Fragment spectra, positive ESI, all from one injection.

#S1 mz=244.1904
strong (>30%): 55.0546 [C4H7+ (C9H19NO3 lost)] 69.0700 [C5H9+ (C8H17NO3 lost)] 81.0699 [C6H9+ (C7H17NO3 lost)] 83.0856 [C6H11+ (C7H15NO3 lost)] 95.0856 [C7H11+ (C6H15NO3 lost)] 97.1011 [C7H13+ (C6H13NO3 lost)] 121.1011 [C9H13+ (C4H13NO3 lost)] 163.1481 [C12H19+ (CH7NO3 lost)]
medium (5-30%): 57.0704 [C4H9+ (C9H17NO3 lost)] 67.0543 [C5H7+ (C8H19NO3 lost)] 70.0021 79.0542 [C6H7+ (C7H19NO3 lost)] 93.0697 [C7H9+ (C6H17NO3 lost)] 107.0852 [C8H11+ (C5H15NO3 lost)] 116.9717 181.1589 [C12H21O+ (CH5NO2 lost)] 195.0714 195.1223
Best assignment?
Composition C13H26NO3+; not identified further. Estimated probability 1.00.

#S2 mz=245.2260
strong (>30%): 67.0544 [C5H7+ (C13H22 lost)] 68.9911 69.0700 [C5H9+ (C13H20 lost)] 79.0543 [C6H7+ (C12H22 lost)] 81.0699 [C6H9+ (C12H20 lost)] 91.0542 [C7H7+ (C11H22 lost)] 93.0697 [C7H9+ (C11H20 lost)] 95.0855 [C7H11+ (C11H18 lost)] 105.0696 [C8H9+ (C10H20 lost)] 107.0852 [C8H11+ (C10H18 lost)] 109.1008 [C8H13+ (C10H16 lost)] 119.0854 [C9H11+ (C9H18 lost)] 121.1009 [C9H13+ (C9H16 lost)] 133.1011 [C10H13+ (C8H16 lost)] 147.1166 [C11H15+ (C7H14 lost)] 161.1321 [C12H17+ (C6H12 lost)] 245.2267 [precursor]
medium (5-30%): 175.1484 [C13H19+ (C5H10 lost)]
Annotation?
Composition C18H29+; not identified further. Estimated probability 1.00.

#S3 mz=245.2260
strong (>30%): 67.0543 [C5H7+ (C13H22 lost)] 79.0542 [C6H7+ (C12H22 lost)] 81.0700 [C6H9+ (C12H20 lost)] 91.0540 [C7H7+ (C11H22 lost)] 93.0698 [C7H9+ (C11H20 lost)] 95.0854 [C7H11+ (C11H18 lost)] 105.0698 [C8H9+ (C10H20 lost)] 107.0852 [C8H11+ (C10H18 lost)] 133.1009 [C10H13+ (C8H16 lost)] 245.2264 [precursor]
medium (5-30%): 55.0546 [C4H7+ (C14H22 lost)] 82.0240 119.0859 [C9H11+ (C9H18 lost)] 121.1010 [C9H13+ (C9H16 lost)] 147.1168 [C11H15+ (C7H14 lost)] 161.1322 [C12H17+ (C6H12 lost)] 175.1478 [C13H19+ (C5H10 lost)] 195.1040
Identity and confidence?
Composition C18H29+; not identified further. Estimated probability 1.00.

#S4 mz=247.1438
strong (>30%): 60.0810 [C3H10N+ protonated trimethylamine] 118.0652 [C8H8N+ (C6H11NO2 lost)] 146.0600 [C9H8NO+ (C5H11NO lost)] 188.0704 [C11H10NO2+ (C3H9N lost)]
medium (5-30%): 91.0541 [C7H7+ (C7H12N2O2 lost)] 115.0541 [C9H7+ (C5H12N2O2 lost)] 142.0649 [C10H8N+ (C4H11NO2 lost)] 143.0728 [C10H9N+•] 144.0810 [C10H10N+ (C4H9NO2 lost)] 170.0598 [C11H8NO+ (C3H11NO lost)]
weak (<5%): 70.0333 70.0619 116.9660 117.0696 [C9H9+ (C5H10N2O2 lost)] 156.0805
What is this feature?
Neutral formula C14H18N2O2 ([M+H]+); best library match Hypaphorine, SMILES C[N+](C)(C)C(Cc1c[nH]c2ccccc12)C(=O)[O-]. Isomers are not excluded.

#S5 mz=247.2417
strong (>30%): 67.0544 [C5H7+ (C13H24 lost)] 69.0700 [C5H9+ (C13H22 lost)] 79.0543 [C6H7+ (C12H24 lost)] 81.0699 [C6H9+ (C12H22 lost)] 93.0698 [C7H9+ (C11H22 lost)] 95.0854 [C7H11+ (C11H20 lost)] 107.0856 [C8H11+ (C10H20 lost)] 121.1012 [C9H13+ (C9H18 lost)] 135.1169 [C10H15+ (C8H16 lost)] 247.2422 [precursor]
medium (5-30%): 55.0546 [C4H7+ (C14H24 lost)] 91.0542 [C7H7+ (C11H24 lost)] 95.0492 109.1013 [C8H13+ (C10H18 lost)] 123.1167 [C9H15+ (C9H16 lost)] 149.1330 [C11H17+ (C7H14 lost)] 194.1171 195.1225
Best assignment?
Composition C18H31+; not identified further. Estimated probability 0.99.

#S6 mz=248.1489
strong (>30%): 85.0283 [C4H5O2+ (C7H17NO3 lost)]
medium (5-30%): 60.0808 [C3H10N+ (C8H12O5 lost)] 69.9238 103.0386 [C4H7O3+ (C7H15NO2 lost)] 194.1173 [C11H16NO2+ (3 H2O lost)] 195.9115 195.9960 248.1487 [precursor]
weak (<5%): 69.9593 194.9405 194.9969 196.0444 196.9042 224.8982
Identity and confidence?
acylcarnitine; CAR 4:0;O; C11H21NO5; [M+H]+.

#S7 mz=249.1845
strong (>30%): 59.0495 [C3H7O+ (C13H18O lost)] 67.0543 [C5H7+ (C11H18O2 lost)] 79.0544 [C6H7+ (C10H18O2 lost)] 81.0699 [C6H9+ (C10H16O2 lost)] 91.0541 [C7H7+ (C9H18O2 lost)] 93.0699 [C7H9+ (C9H16O2 lost)] 95.0854 [C7H11+ (C9H14O2 lost)] 105.0699 [C8H9+ (C8H16O2 lost)] 107.0853 [C8H11+ (C8H14O2 lost)] 133.1009 [C10H13+ (C6H12O2 lost)] 195.1375 [C12H19O2+ (C4H6 lost)] 195.1744 [C13H23O+ (C3H2O lost)] 249.1848 [precursor]
medium (5-30%): 69.0700 [C5H9+ (C11H16O2 lost)] 95.0489 [C6H7O+ (C10H18O lost)] 119.0855 [C9H11+ (C7H14O2 lost)] 121.1014 [C9H13+ (C7H12O2 lost)] 196.0914
Best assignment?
Composition C16H25O2+; not identified further. Estimated probability 1.00.

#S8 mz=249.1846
strong (>30%): 59.0494 [C3H7O+ (C13H18O lost)] 69.0701 [C5H9+ (C11H16O2 lost)] 91.0542 [C7H7+ (C9H18O2 lost)] 93.0698 [C7H9+ (C9H16O2 lost)] 95.0855 [C7H11+ (C9H14O2 lost)] 105.0698 [C8H9+ (C8H16O2 lost)] 107.0854 [C8H11+ (C8H14O2 lost)] 119.0855 [C9H11+ (C7H14O2 lost)] 121.1012 [C9H13+ (C7H12O2 lost)] 133.1011 [C10H13+ (C6H12O2 lost)] 135.1169 [C10H15+ (C6H10O2 lost)] 137.1070 161.0962 [C11H13O+ (C5H12O lost)] 208.2059 231.1740 [C16H23O+ (H2O lost)] 249.1839 [precursor]
medium (5-30%): 79.0543 [C6H7+ (C10H18O2 lost)] 147.1169 [C11H15+ (C5H10O2 lost)]
Best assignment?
Composition C16H25O2+; not identified further. Estimated probability 1.00.

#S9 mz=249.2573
strong (>30%): 67.0543 [C5H7+ (C13H26 lost)] 81.0699 [C6H9+ (C12H24 lost)] 95.0855 [C7H11+ (C11H22 lost)] 109.1013 [C8H13+ (C10H20 lost)]
medium (5-30%): 55.0545 [C4H7+ (C14H26 lost)] 57.0701 [C4H9+ (C14H24 lost)] 69.0700 [C5H9+ (C13H24 lost)] 79.0543 [C6H7+ (C12H26 lost)] 83.0856 [C6H11+ (C12H22 lost)] 97.1011 [C7H13+ (C11H20 lost)] 123.1167 [C9H15+ (C9H18 lost)]
weak (<5%): 65.0387 71.0855 93.0701 [C7H9+ (C11H24 lost)] 137.1320
Best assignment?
Composition C18H33+; not identified further. Estimated probability 1.00.

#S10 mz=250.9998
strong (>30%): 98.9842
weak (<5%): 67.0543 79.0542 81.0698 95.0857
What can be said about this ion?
Ion C6H14Cl2O4P+, likely [M+H]+ of C6H13Cl2O4P; structure open. Estimated probability 0.94.
Candidates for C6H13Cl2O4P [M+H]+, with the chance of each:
Bis-(1-chloro-2-propyl) phosphate, CC(CCl)OP(=O)(O)OC(C)CCl (0.51)
not listed (0.49)

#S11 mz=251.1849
strong (>30%): 59.0494 [C3H7O+ (C9H20O4 lost)] 98.9842
medium (5-30%): 80.9451 116.9662 144.9610
weak (<5%): 57.0338 [C3H5O+ (C9H22O4 lost)] 117.0910
Best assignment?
Ion C12H27O5+, likely [M+H]+ of C12H26O5; structure open. Estimated probability 0.94.
Candidates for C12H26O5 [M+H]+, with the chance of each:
Tetrapropylene glycol, CC(O)COC(C)COC(C)COC(C)CO (0.46)
3-[3-[3-(3-hydroxypropoxy)propoxy]propoxy]propan-1-ol, OCCCOCCCOCCCOCCCO (0.10)
CC(O)COCC(C)OC(C)COCC(C)O (0.06)
CC(O)COC(C)COCC(C)OCC(C)O (0.06)
1-[2-[2-(2-hydroxypropoxy)propoxy]propoxy]propan-2-ol, CC(O)COCC(C)OCC(C)OCC(C)O (0.06)
not listed (0.26)

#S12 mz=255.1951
strong (>30%): 109.1011 [C8H13+ (C7H14O3 lost)] 195.1379 [C12H19O2+ (C3H8O lost)]
medium (5-30%): 57.0701 [C4H9+ (C11H18O3 lost)] 59.0494 [C3H7O+ (C12H20O2 lost)] 67.0543 [C5H7+ (C10H20O3 lost)] 81.0699 [C6H9+ (C9H18O3 lost)] 83.0855 [C6H11+ (C9H16O3 lost)] 95.0855 [C7H11+ (C8H16O3 lost)] 107.0855 [C8H11+ (C7H16O3 lost)] 111.0804 [C7H11O+ (C8H16O2 lost)] 125.0961 [C8H13O+ (C7H14O2 lost)] 135.0804 [C9H11O+ (C6H16O2 lost)] 137.0960 [C9H13O+ (C6H14O2 lost)] 139.0753 [C8H11O2+ (C7H16O lost)] 149.1324 [C11H17+ (C4H10O3 lost)] 151.1481 [C11H19+ (C4H8O3 lost)] 167.1429 [C11H19O+ (C4H8O2 lost)] 195.0884
Identity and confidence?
Ion C15H27O3+, likely [M+H]+ of C15H26O3; structure open. Estimated probability 0.92.

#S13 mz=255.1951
strong (>30%): 57.0702 [C4H9+ (C11H18O3 lost)] 67.0544 [C5H7+ (C10H20O3 lost)] 71.0857 [C5H11+ (C10H16O3 lost)] 79.0543 [C6H7+ (C9H20O3 lost)] 81.0700 [C6H9+ (C9H18O3 lost)] 141.1274 [C9H17O+ (C6H10O2 lost)]
medium (5-30%): 55.0545 [C4H7+] 69.0701 [C5H9+ (C10H18O3 lost)] 93.0700 [C7H9+ (C8H18O3 lost)] 95.0856 [C7H11+ (C8H16O3 lost)] 97.0650 [C6H9O+ (C9H18O2 lost)] 98.9843 107.0857 [C8H11+ (C7H16O3 lost)] 121.1011 [C9H13+ (C6H14O3 lost)] 123.1168 [C9H15+ (C6H12O3 lost)] 135.1172 [C10H15+ (C5H12O3 lost)] 209.1902 [C14H25O+ (CH2O2 lost)] 237.1848 [C15H25O2+ (H2O lost)]
What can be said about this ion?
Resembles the [M+H-H2O]+ spectrum of 8-hydroxy-8-(3-octyloxiran-2-yl)octanoic acid (CCCCCCCCC1OC1C(O)CCCCCCC(=O)O, m/z 297.2424); the precursor differs by -C3H6. Ion formula C15H27O3+. Treat the relationship as a lead only.

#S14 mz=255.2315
strong (>30%): 55.0546 [C4H7+] 67.0544 [C5H7+ (C11H24O2 lost)] 69.0701 [C5H9+ (C11H22O2 lost)] 81.0700 [C6H9+ (C10H22O2 lost)] 83.0855 [C6H11+ (C10H20O2 lost)] 95.0856 [C7H11+ (C9H20O2 lost)] 109.1012 [C8H13+ (C8H18O2 lost)] 255.2317 [precursor]
medium (5-30%): 71.0495 [C4H7O+ (C12H24O lost)] 75.0262 79.0544 [C6H7+ (C10H24O2 lost)] 93.0364 93.0700 [C7H9+ (C9H22O2 lost)] 97.1014 [C7H13+ (C9H18O2 lost)] 107.0854 [C8H11+ (C8H20O2 lost)] 121.1015 [C9H13+ (C7H18O2 lost)] 123.1170 [C9H15+ (C7H16O2 lost)] 135.1172 [C10H15+ (C6H16O2 lost)]
What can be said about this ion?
Composition C16H31O2+; not identified further. Estimated probability 1.00.

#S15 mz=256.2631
strong (>30%): 256.2633 [precursor]
medium (5-30%): 57.0702 [C4H9+ (C12H25NO lost)] 71.0857 [C5H11+ (C11H23NO lost)] 74.0602 [C3H8NO+ (C13H26 lost)] 88.0758 [C4H10NO+ (C12H24 lost)] 102.0913 [C5H12NO+ (C11H22 lost)]
weak (<5%): 55.0546 [C4H7+] 67.0542 [C5H7+ (C11H27NO lost)] 69.0701 [C5H9+ (C11H25NO lost)] 71.0492 [C4H7O+ (C12H27N lost)] 75.0260 81.0699 [C6H9+ (C10H25NO lost)] 83.0857 [C6H11+ (C10H23NO lost)] 85.1013 [C6H13+ (C10H21NO lost)] 93.0367 116.1073 [C6H14NO+ (C10H20 lost)] 130.1225 [C7H16NO+ (C9H18 lost)] 195.1746
Identity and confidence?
Level 2: Palmitamide | C16H33NO | [M+H]+ | CCCCCCCCCCCCCCCC(N)=O Shorthand FA 16:0 amide. Chain, branch and double-bond positions are not determined.

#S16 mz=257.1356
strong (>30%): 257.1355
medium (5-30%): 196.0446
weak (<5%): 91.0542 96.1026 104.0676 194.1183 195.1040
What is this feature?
Unassigned.

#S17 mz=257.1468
strong (>30%): 140.0683 [C5H11NNaO2+ (C5H11NO2 lost)]
medium (5-30%): 74.0965 [C4H12N+ (C6H10NNaO4 lost)] 194.1587
weak (<5%): 114.0890
Annotation?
Composition C10H22N2NaO4+; not identified further. Likely class: Carboxylic acids and derivatives. Estimated probability 0.96.

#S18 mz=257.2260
strong (>30%): 67.0543 [C5H7+ (C14H22 lost)] 79.0542 [C6H7+ (C13H22 lost)] 81.0699 [C6H9+ (C13H20 lost)] 91.0542 [C7H7+ (C12H22 lost)] 93.0698 [C7H9+ (C12H20 lost)] 95.0854 [C7H11+ (C12H18 lost)] 105.0698 [C8H9+ (C11H20 lost)] 107.0856 [C8H11+ (C11H18 lost)] 109.1012 [C8H13+ (C11H16 lost)] 119.0855 [C9H11+ (C10H18 lost)] 135.1167 [C10H15+ (C9H14 lost)] 147.1168 [C11H15+ (C8H14 lost)] 161.1324 [C12H17+ (C7H12 lost)] 175.1482 [C13H19+ (C6H10 lost)] 257.2257 [precursor]
medium (5-30%): 121.1008 [C9H13+ (C10H16 lost)] 133.1011 [C10H13+ (C9H16 lost)] 149.1322 [C11H17+ (C8H12 lost)]
Annotation?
Composition C19H29+; not identified further. Estimated probability 1.00.
Candidates, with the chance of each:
Androstane-3,17-diol, CC12CCC3C(CCC4CC(O)CCC43C)C1CCC2O as [M+H-2H2O]+ (0.17)
CC12CCCC1C1CC=C3CC(O)CCC3(C)C1CC2 as [M+H-H2O]+ (0.09)
CC12CCCC=C1CCC1C2CCC2(C)C(O)CCC12 as [M+H-H2O]+ (0.09)
not listed (0.65)

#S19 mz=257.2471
strong (>30%): 57.0702 [C4H9+] 69.0702 [C5H9+ (C11H24O2 lost)] 71.0855 [C5H11+ (C11H22O2 lost)] 75.0261 88.0758 93.0366 117.9584 195.1739 [C13H23O+ (C3H10O lost)]
medium (5-30%): 55.0545 [C4H7+] 67.0545 [C5H7+ (C11H26O2 lost)] 74.0601 81.0700 [C6H9+ (C10H24O2 lost)] 89.0596 95.0858 [C7H11+ (C9H22O2 lost)] 102.0908 192.0317 195.1049 195.1214
Annotation?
Composition C16H33O2+; not identified further. Estimated probability 0.99.
Candidates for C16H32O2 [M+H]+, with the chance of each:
Palmitic acid, CCCCCCCCCCCCCCCC(=O)O (0.10)
not listed (0.90)

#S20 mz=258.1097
strong (>30%): 104.1069 [C5H14NO+ (C3H7O5P lost)]
medium (5-30%): 60.0810 [C3H10N+ (C5H11O6P lost)] 86.0962 [C5H12N+ (C3H9O6P lost)] 98.9842 [H4O4P+ (C8H17NO2 lost)] 124.9993 [C2H6O4P+ (C6H15NO2 lost)] 140.0677 184.0736 [C5H15NO4P+ (C3H6O2 lost)]
weak (<5%): 69.0338 71.0732 141.0720 172.9765 194.9789 195.1023 195.1180 196.0090
Annotation?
Glycero-3-phosphocholine, C8H20NO6P, [M+H]+, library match (level 2). SMILES C[N+](C)(C)CCOP(=O)([O-])OCC(O)CO.

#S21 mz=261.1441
strong (>30%): 84.0445 [C4H6NO+ (C7H15NO4 lost)] 86.0965 [C5H12N+ (C6H9NO5 lost)]
medium (5-30%): 56.0498 69.0700 130.0499 [C5H8NO3+ (C6H13NO2 lost)] 132.1019 [C6H14NO2+ (C5H7NO3 lost)] 194.1176 195.0873 198.1121 [C10H16NO3+ (CH5NO2 lost)]
weak (<5%): 69.9767 195.9112 196.0447
Best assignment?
Level 3: C11H20N2O5 | [M+H]+ | gamma-Glutamylleucine or isomer | CC(C)CC(NC(=O)CCC(N)C(=O)O)C(=O)O.

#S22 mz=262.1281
strong (>30%): 72.0809 [C4H10N+ (C7H10O6 lost)] 84.0809 [C5H10N+ (C6H10O6 lost)] 216.1232 [C10H18NO4+ (CH2O2 lost)] 244.1180 [C11H18NO5+ (H2O lost)]
medium (5-30%): 55.0545 [C4H7+] 59.0368 69.0337 [C4H5O+ (C7H15NO5 lost)] 85.0283 [C4H5O2+ (C7H15NO4 lost)] 87.0316 97.0283 [C5H5O2+ (C6H15NO4 lost)] 102.0915 [C5H12NO+ (C6H8O5 lost)] 112.0392 [C5H6NO2+ (C6H14O4 lost)] 114.0914 [C6H12NO+ (C5H8O5 lost)] 118.0862 [C5H12NO2+ (C6H8O4 lost)] 127.0388 [C6H7O3+ (C5H13NO3 lost)] 130.0862 [C6H12NO2+ (C5H8O4 lost)] 198.1127 [C10H16NO3+ (CH2O2 + H2O lost)] 262.1284 [precursor]
Best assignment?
Composition C11H20NO6+; not identified further. Likely class: Carboxylic acids and derivatives. Estimated probability 1.00.
Candidates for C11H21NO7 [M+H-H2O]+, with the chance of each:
N-(1-Deoxy-1-fructosyl)valine, CC(C)C(NCC1(O)OC(CO)C(O)C1O)C(=O)O (0.15)
CC(C)C(NCC(=O)C(O)C(O)C(O)CO)C(=O)O (0.10)
N-(1-deoxy-fructopyranos-1-yl)-valine betaine, CC(C)C(NCC1(O)OCC(O)C(O)C1O)C(=O)O (0.04)
not listed (0.71)

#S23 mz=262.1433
strong (>30%): 262.1434 [precursor]
medium (5-30%): 57.0702 [C4H9+] 67.0543 [C5H7+ (C10H13NO3 lost)] 69.0700 [C5H9+ (C10H11NO3 lost)] 72.9371 79.0542 [C6H7+ (C9H13NO3 lost)] 81.0699 [C6H9+ (C9H11NO3 lost)] 90.9478 91.0543 [C7H7+ (C8H13NO3 lost)] 93.0698 [C7H9+ (C8H11NO3 lost)] 95.0854 [C7H11+ (C8H9NO3 lost)] 107.0853 [C8H11+ (C7H9NO3 lost)] 109.1011 [C8H13+ (C7H7NO3 lost)] 119.0852 [C9H11+ (C6H9NO3 lost)] 195.1223 245.2261 246.1120 [C14H16NO3+ (CH4 lost)] 247.1194 [C14H17NO3+•]
What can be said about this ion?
Composition C15H20NO3+; not identified further. Estimated probability 0.91.

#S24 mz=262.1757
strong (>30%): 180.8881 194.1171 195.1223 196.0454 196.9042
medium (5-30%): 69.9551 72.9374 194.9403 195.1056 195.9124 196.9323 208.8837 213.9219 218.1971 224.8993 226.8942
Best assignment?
No confident match or formula.

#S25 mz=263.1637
strong (>30%): 119.0856 [C9H11+ (C7H12O3 lost)] 147.0805 [C10H11O+ (C6H12O2 lost)] 161.1326 [C12H17+ (C4H6O3 lost)] 217.1586 [C15H21O+ (CH2O2 lost)] 245.1535 [C16H21O2+ (H2O lost)] 263.1637 [precursor]
medium (5-30%): 69.0699 [C5H9+ (C11H14O3 lost)] 69.9296 69.9609 85.0283 [C4H5O2+ (C12H18O lost)] 91.0541 [C7H7+ (C9H16O3 lost)] 133.0651 [C9H9O+ (C7H14O2 lost)] 133.1010 [C10H13+ (C6H10O3 lost)] 194.1173 196.0445 203.1425 [C14H19O+ (C2H4O2 lost)] 224.8980
weak (<5%): 105.0702 [C8H9+ (C8H14O3 lost)]
What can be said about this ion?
Composition C16H23O3+; not identified further. Estimated probability 1.00.

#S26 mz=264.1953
strong (>30%): 80.0495 [C5H6N+ (C11H20O2 lost)] 152.0707 [C8H10NO2+ (C8H16 lost)] 264.1955 [precursor]
medium (5-30%): 73.0285 [C3H5O2+ (C13H21N lost)] 195.1382 [C12H19O2+ (C4H7N lost)]
weak (<5%): 57.0701 107.0490 194.1175
What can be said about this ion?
Composition C16H26NO2+; not identified further. Estimated probability 0.99.

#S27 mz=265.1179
strong (>30%): 84.0443 [C4H6NO+ (C9H11NO3 lost)] 91.0541 [C7H7+ benzyl/tropylium] 130.0498 [C5H8NO3+ (C8H9NO lost)]
medium (5-30%): 83.0603 [C4H7N2+ (C9H10O4 lost)] 129.0657 [C5H9N2O2+ (C8H8O2 lost)] 136.0755 [C8H10NO+ (C5H7NO3 lost)] 147.0762 [C5H11N2O3+ (C8H6O lost)]
weak (<5%): 56.0497 [C3H6N+] 101.0708 [C4H9N2O+ (C9H8O3 lost)] 102.0550 [C4H8NO2+ (C9H9NO2 lost)]
Annotation?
[M+H]+ of Phenylacetylglutamine (C13H16N2O4); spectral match. NC(=O)CCC(NC(=O)Cc1ccccc1)C(=O)O No standard was run, so an isomer is possible.

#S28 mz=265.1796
strong (>30%): 55.0545 [C4H7+] 67.0544 [C5H7+ (C11H18O3 lost)] 69.0700 [C5H9+ (C11H16O3 lost)] 79.0542 [C6H7+ (C10H18O3 lost)] 81.0700 [C6H9+ (C10H16O3 lost)] 91.0542 [C7H7+ (C9H18O3 lost)] 93.0697 [C7H9+ (C9H16O3 lost)] 95.0492 [C6H7O+ (C10H18O2 lost)] 95.0855 [C7H11+ (C9H14O3 lost)] 105.0697 [C8H9+ (C8H16O3 lost)] 107.0854 [C8H11+ (C8H14O3 lost)] 109.0645 [C7H9O+ (C9H16O2 lost)] 195.1373 [C12H19O2+ (C4H6O lost)] 195.1739 [C13H23O+ (C3H2O2 lost)]
medium (5-30%): 57.0702 [C4H9+] 93.0366 97.0648 [C6H9O+ (C10H16O2 lost)] 121.1013 [C9H13+ (C7H12O3 lost)]
Annotation?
Composition C16H25O3+; not identified further. Estimated probability 1.00.

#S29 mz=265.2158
strong (>30%): 55.0546 [C4H7+] 57.0704 [C4H9+] 67.0545 [C5H7+ (C12H22O2 lost)] 69.0701 [C5H9+ (C12H20O2 lost)] 71.0493 [C4H7O+ (C13H22O lost)] 79.0545 [C6H7+ (C11H22O2 lost)] 81.0701 [C6H9+ (C11H20O2 lost)] 83.0854 [C6H11+ (C11H18O2 lost)] 91.0543 [C7H7+ (C10H22O2 lost)] 93.0701 [C7H9+ (C10H20O2 lost)] 95.0857 [C7H11+ (C10H18O2 lost)] 97.0650 [C6H9O+ (C11H20O lost)] 107.0854 [C8H11+ (C9H18O2 lost)] 109.1013 [C8H13+ (C9H16O2 lost)] 265.2173 [precursor]
medium (5-30%): 121.1011 [C9H13+ (C8H16O2 lost)] 195.1024 195.1752 [C13H23O+ (C4H6O lost)]
Identity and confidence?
Composition C17H29O2+; not identified further. Likely class: Fatty Acyls. Estimated probability 1.00.
